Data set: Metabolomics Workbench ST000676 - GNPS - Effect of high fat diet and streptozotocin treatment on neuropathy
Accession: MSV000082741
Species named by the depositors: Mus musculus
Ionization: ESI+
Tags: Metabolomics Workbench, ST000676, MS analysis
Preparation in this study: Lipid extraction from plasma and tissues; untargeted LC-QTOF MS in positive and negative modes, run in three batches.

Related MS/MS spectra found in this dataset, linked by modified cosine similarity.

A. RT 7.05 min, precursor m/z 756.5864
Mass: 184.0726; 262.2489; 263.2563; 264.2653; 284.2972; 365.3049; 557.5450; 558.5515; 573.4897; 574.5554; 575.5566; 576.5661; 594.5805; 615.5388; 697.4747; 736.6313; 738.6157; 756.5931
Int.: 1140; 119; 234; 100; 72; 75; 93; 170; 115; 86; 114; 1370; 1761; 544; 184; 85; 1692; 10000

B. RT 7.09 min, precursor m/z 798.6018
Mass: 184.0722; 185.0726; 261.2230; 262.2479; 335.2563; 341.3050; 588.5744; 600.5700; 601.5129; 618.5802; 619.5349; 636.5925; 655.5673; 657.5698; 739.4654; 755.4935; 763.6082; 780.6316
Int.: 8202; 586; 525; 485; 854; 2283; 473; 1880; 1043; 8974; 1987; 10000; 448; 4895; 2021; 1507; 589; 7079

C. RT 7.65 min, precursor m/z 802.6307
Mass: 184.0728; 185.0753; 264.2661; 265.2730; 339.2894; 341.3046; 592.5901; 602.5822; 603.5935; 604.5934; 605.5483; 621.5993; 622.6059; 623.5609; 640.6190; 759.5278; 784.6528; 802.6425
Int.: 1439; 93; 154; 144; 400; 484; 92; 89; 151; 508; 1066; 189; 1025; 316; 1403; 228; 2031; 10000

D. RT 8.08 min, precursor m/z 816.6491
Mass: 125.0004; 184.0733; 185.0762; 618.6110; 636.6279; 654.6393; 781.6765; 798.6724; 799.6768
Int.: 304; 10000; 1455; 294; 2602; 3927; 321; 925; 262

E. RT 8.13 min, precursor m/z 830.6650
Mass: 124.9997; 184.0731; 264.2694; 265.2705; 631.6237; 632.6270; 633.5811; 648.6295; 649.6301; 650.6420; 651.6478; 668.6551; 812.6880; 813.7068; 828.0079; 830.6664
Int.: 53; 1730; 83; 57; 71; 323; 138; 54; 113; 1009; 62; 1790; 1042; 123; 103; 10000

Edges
B to C: +4.0289, +H4
B to D: +18.0473, +CH6
D to E: +14.0159, +CH2
A to E: +74.0786, +C4H10O

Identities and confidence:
C: Level 3: PC 37:1 | C45H88NO8P | [M+H]+.
B: Ion formula probably C45H85NO8P+.
D: phosphatidylcholine; PC 38:1; C46H90NO8P; [M+H]+. Sum composition; the individual chains are not resolved.
E: [M+H]+ of PC 39:1, C47H92NO8P (rule-based lipid annotation).
A: Ion formula probably C43H83NO7P+.
